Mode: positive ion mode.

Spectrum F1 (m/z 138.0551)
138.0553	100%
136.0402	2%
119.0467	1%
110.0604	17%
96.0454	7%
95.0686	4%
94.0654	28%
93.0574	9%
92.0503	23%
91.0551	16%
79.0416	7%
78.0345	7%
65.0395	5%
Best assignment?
Ion formula C7H8NO2+; adduct and structure open. Class: Pyridines and derivatives. (p = 1.00). It comes off at 0.3 min.
Annotated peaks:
  m/z 65.0395 C5H5+ (loss of C2H3NO2)
  m/z 78.0345 C5H4N+ (loss of C2H4O2)
  m/z 79.0416 C5H5N+•
  m/z 92.0503 C6H6N+ (loss of CH2O2)
  m/z 93.0574 C6H7N+•
  m/z 94.0654 C6H8N+ (loss of CO2)
  m/z 96.0454 C5H6NO+ (loss of C2H2O)
  m/z 110.0604 C6H8NO+ (loss of CO)
  m/z 138.0553 C7H8NO2+ precursor

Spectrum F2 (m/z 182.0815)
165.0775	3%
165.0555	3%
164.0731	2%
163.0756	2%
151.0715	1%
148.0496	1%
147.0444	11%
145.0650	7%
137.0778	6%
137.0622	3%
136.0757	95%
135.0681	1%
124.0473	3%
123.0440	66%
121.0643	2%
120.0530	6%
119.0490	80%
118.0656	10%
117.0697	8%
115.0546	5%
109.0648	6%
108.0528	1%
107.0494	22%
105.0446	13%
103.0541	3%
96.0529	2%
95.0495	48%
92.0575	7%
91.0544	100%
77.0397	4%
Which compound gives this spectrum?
Neutral formula C9H11NO3 ([M+H]+); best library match Tyrosine, SMILES c1(O)ccc(CC(N)C(=O)O)cc1. Compound class: Carboxylic acids and derivatives. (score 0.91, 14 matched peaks). It comes off at 0.4 min.
Annotated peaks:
  m/z 91.0544 C7H7+ benzyl/tropylium
  m/z 95.0495 C6H7O+ (loss of C3H5NO2)
  m/z 103.0541 C8H7+ (loss of CH5NO3)
  m/z 107.0494 C7H7O+ hydroxybenzyl
  m/z 109.0648 C7H9O+ (loss of C2H3NO2)
  m/z 118.0656 C8H8N+ (loss of CH2O2 + H2O)
  m/z 119.0490 C8H7O+ (loss of CH5NO2)
  m/z 121.0643 C8H9O+ (loss of CH3NO2)
  m/z 123.0440 C7H7O2+ (loss of C2H5NO)
  m/z 136.0757 C8H10NO+ tyrosine immonium
  m/z 147.0444 C9H7O2+ (loss of H2O + NH3)
  m/z 165.0555 C9H9O3+ (loss of NH3)

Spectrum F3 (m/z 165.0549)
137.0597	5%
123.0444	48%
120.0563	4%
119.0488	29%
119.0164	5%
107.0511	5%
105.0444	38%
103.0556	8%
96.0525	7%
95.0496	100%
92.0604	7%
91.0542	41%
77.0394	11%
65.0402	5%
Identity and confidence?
Ion formula C9H9O3+; adduct and structure open. (p = 1.00). It comes off at 0.4 min.
Annotated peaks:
  m/z 77.0394 C6H5+ (loss of C3H4O3)
  m/z 91.0542 C7H7+ (loss of C2H2O3)
  m/z 95.0496 C6H7O+ (loss of C3H2O2)
  m/z 119.0488 C8H7O+ (loss of CH2O2)
  m/z 123.0444 C7H7O2+ (loss of C2H2O)
  m/z 137.0597 C8H9O2+ (loss of CO)

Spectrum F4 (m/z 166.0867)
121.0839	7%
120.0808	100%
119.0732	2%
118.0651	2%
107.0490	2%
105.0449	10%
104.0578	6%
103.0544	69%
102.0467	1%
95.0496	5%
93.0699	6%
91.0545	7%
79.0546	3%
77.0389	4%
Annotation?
Putatively Phenylalanine (C9H11NO2, [M+H]+): NC(Cc1ccccc1)C(=O)O. Belongs to Organic acids and derivatives > Carboxylic acids and derivatives. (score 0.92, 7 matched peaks). It comes off at 0.5 min.
Annotated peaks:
  m/z 79.0546 C6H7+ (loss of C3H5NO2)
  m/z 91.0545 C7H7+ benzyl/tropylium
  m/z 93.0699 C7H9+ (loss of C2H3NO2)
  m/z 95.0496 C6H7O+ (loss of C3H5NO)
  m/z 103.0544 C8H7+ (loss of CH5NO2)
  m/z 118.0651 C8H8N+ (loss of CH4O2)
  m/z 120.0808 C8H10N+ phenylalanine immonium

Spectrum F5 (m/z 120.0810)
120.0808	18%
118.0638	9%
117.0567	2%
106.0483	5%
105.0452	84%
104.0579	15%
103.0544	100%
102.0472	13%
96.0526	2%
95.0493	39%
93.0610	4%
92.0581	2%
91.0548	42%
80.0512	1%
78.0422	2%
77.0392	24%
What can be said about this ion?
Ion formula C8H10N+; adduct and structure open. May be an in-source fragment. (p = 1.00). It comes off at 0.5 min.
Annotated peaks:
  m/z 77.0392 C6H5+ (loss of C2H5N)
  m/z 91.0548 C7H7+ (loss of CH3N)
  m/z 102.0472 C8H6+•
  m/z 103.0544 C8H7+ (loss of NH3)
  m/z 120.0808 C8H10N+ precursor

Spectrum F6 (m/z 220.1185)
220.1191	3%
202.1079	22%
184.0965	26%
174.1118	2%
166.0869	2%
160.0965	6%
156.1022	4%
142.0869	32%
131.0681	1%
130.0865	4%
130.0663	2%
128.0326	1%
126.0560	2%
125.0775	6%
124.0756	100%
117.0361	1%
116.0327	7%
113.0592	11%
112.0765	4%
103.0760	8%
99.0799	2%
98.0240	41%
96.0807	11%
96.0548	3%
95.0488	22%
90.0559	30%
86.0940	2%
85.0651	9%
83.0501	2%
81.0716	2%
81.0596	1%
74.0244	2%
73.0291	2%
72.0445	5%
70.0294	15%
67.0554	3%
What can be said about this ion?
Formula C9H17NO5, ion [M+H]+. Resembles pantothenic acid (O=C(O)CCNC(=O)C(O)C(C)(C)CO) but not peak for peak; possibly an isomer. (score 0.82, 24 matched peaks). It comes off at 0.6 min.
Annotated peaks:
  m/z 70.0294 C3H4NO+
  m/z 72.0445 C3H6NO+
  m/z 73.0291 C3H5O2+
  m/z 74.0244 C2H4NO2+
  m/z 83.0501 C5H7O+
  m/z 85.0651 C5H9O+
  m/z 90.0559 C3H8NO2+
  m/z 95.0488 C6H7O+
  m/z 96.0807 C6H10N+
  m/z 98.0240 C4H4NO2+
  m/z 103.0760 C5H11O2+
  m/z 112.0765 C6H10NO+
  m/z 113.0592 C6H9O2+
  m/z 124.0756 C7H10NO+ (loss of C2H8O4)
  m/z 142.0869 C7H12NO2+ (loss of C2H6O3)
  m/z 156.1022 C8H14NO2+ (loss of CH2O2 + H2O)
  m/z 160.0965 C7H14NO3+ (loss of C2H4O2)
  m/z 174.1118 C8H16NO3+ (loss of CH2O2)
  m/z 184.0965 C9H14NO3+ (loss of 2 H2O)
  m/z 202.1079 C9H16NO4+ (loss of H2O)
  m/z 220.1191 C9H18NO5+ precursor

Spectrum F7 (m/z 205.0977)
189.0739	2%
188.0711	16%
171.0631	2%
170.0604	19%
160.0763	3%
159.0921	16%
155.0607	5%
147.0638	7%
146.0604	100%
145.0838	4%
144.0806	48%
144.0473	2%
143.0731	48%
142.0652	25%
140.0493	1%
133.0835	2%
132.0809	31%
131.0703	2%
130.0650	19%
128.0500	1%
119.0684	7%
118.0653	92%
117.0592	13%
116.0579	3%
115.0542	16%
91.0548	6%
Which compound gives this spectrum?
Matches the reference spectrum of Tryptophan. Formula C11H12N2O2, ion [M+H]+, structure NC(Cc1c[nH]c2ccccc12)C(=O)O. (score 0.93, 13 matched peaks). It comes off at 0.9 min.
Annotated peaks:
  m/z 91.0548 C7H7+
  m/z 115.0542 C9H7+ (loss of C2H6N2O2)
  m/z 118.0653 C8H8N+ (loss of C3H5NO2)
  m/z 130.0650 C9H8N+ indolylmethyl (quinolinium)
  m/z 132.0809 C9H10N+ (loss of C2H3NO2)
  m/z 142.0652 C10H8N+ (loss of CH5NO2)
  m/z 143.0731 C10H9N+•
  m/z 144.0806 C10H10N+ (loss of CH3NO2)
  m/z 146.0604 C9H8NO+ (loss of C2H5NO)
  m/z 159.0921 C10H11N2+ tryptophan immonium
  m/z 170.0604 C11H8NO+ (loss of H2O + NH3)
  m/z 188.0711 C11H10NO2+ (loss of NH3)

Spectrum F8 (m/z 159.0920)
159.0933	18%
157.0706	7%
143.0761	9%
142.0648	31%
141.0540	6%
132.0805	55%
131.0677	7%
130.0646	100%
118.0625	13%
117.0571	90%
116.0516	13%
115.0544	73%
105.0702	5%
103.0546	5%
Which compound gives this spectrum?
C10H11N2+; most likely C10H10N2 as [M+H]+. No structure assigned. (p = 0.94). It comes off at 1.0 min.
Possible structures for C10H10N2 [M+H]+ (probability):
  1,2,3,4-tetrahydropyrrolo[2,3-b]indole, c1ccc2c3c([nH]c2c1)NCC3 (39%)
  3-(aziridin-2-yl)-1H-indole, c1ccc2c(C3CN3)c[nH]c2c1 (10%)
  2-(1H-indol-3-yl)ethanimine, N=CCc1c[nH]c2ccccc12 (6%)
  none of these (45%)
Annotated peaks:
  m/z 103.0546 C8H7+ (loss of C2H4N2)
  m/z 105.0702 C8H9+ (loss of C2H2N2)
  m/z 115.0544 C9H7+ (loss of CH4N2)
  m/z 117.0571 C8H7N+•
  m/z 130.0646 C9H8N+ (loss of CH3N)
  m/z 132.0805 C9H10N+ (loss of HCN)
  m/z 142.0648 C10H8N+ (loss of NH3)
  m/z 159.0933 C10H11N2+ precursor

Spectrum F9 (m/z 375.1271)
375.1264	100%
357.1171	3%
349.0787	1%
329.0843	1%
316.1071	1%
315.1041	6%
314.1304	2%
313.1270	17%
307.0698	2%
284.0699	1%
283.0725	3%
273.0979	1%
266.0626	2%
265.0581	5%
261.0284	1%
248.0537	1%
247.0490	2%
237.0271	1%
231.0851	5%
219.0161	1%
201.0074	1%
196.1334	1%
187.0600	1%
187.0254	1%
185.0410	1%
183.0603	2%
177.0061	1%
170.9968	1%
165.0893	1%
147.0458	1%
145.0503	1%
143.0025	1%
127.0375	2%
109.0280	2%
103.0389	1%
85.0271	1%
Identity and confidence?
Ion formula C14H24NaO10+; adduct and structure open. (p = 0.92). It comes off at 1.2 min.
Possible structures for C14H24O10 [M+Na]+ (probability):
  CCOC1OC(COC(=O)CC(C)(O)CC(=O)O)C(O)C(O)C1O (8%)
  CCOC1OC(CO)C(OC(=O)CC(C)(O)CC(=O)O)C(O)C1O (5%)
  CC(=O)OC1C(C)OC(OC2COC(CO)C(O)C2O)C(O)C1O (3%)
  none of these (84%)
Annotated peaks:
  m/z 85.0271 C2H6NaO2+
  m/z 103.0389 C4H7O3+
  m/z 109.0280 C6H5O2+
  m/z 127.0375 C4H8NaO3+
  m/z 145.0503 C6H9O4+
  m/z 187.0600 C8H11O5+
  m/z 231.0851 C8H16NaO6+
  m/z 313.1270 C13H22NaO7+ (loss of CH2O3)
  m/z 329.0843 C12H18NaO9+ (loss of C2H6O)
  m/z 357.1171 C14H22NaO9+ (loss of H2O)
  m/z 375.1264 C14H24NaO10+ precursor

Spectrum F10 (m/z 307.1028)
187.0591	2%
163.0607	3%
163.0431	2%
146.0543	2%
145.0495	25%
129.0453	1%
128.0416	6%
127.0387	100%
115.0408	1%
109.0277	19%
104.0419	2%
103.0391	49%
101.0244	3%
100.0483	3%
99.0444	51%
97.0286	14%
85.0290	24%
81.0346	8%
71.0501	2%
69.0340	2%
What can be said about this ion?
Ion formula C12H19O9+; adduct and structure open. (p = 1.00). It comes off at 1.2 min.
Possible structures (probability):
  CC(O)(CC(=O)O)CC(=O)OCC1OC(O)C(O)C(O)C1O as [M+H-H2O]+ (30%)
  OCC1=CC(O)C(O)C(OC2C(CO)OC(O)C(O)C2O)O1 as [M+H-H2O]+ (4%)
  CC(=O)OCC1OC(OC2COC(=O)C2)C(O)C(O)C1O as [M+H]+ (in silico) (4%)
  none of these (62%)
Annotated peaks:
  m/z 85.0290 C4H5O2+
  m/z 97.0286 C5H5O2+
  m/z 99.0444 C5H7O2+
  m/z 103.0391 C4H7O3+
  m/z 109.0277 C6H5O2+
  m/z 127.0387 C6H7O3+
  m/z 145.0495 C6H9O4+

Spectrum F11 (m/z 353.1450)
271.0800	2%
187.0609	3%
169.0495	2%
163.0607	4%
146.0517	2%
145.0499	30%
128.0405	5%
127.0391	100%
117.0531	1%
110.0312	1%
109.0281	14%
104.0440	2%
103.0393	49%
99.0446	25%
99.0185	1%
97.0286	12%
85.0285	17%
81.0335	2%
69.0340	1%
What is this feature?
C14H25O10+; most likely C14H24O10 as [M+H]+. No structure assigned. (p = 0.93). It comes off at 1.2 min.
Annotated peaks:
  m/z 85.0285 C4H5O2+
  m/z 97.0286 C5H5O2+
  m/z 99.0446 C5H7O2+
  m/z 103.0393 C4H7O3+
  m/z 109.0281 C6H5O2+
  m/z 127.0391 C6H7O3+
  m/z 145.0499 C6H9O4+
  m/z 163.0607 C6H11O5+

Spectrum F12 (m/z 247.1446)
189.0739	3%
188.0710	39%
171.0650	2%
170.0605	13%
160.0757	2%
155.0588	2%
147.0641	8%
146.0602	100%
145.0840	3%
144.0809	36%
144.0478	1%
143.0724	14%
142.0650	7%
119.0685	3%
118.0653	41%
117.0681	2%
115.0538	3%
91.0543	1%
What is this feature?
Ion formula C14H19N2O2+; adduct and structure open. Class: Carboxylic acids and derivatives. (p = 1.00). It comes off at 1.4 min.
Annotated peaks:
  m/z 118.0653 C8H8N+
  m/z 142.0650 C10H8N+
  m/z 143.0724 C10H9N+•
  m/z 144.0809 C10H10N+
  m/z 146.0602 C9H8NO+
  m/z 170.0605 C11H8NO+ (loss of C3H11NO)
  m/z 188.0710 C11H10NO2+ (loss of C3H9N)

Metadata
Source given for the study: food metagenome
Mass spectrometer: maXis
Material: food
Method: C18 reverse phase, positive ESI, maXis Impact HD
Extract: ethanol-water
Study: GFOP - Food - Plate1-26;28
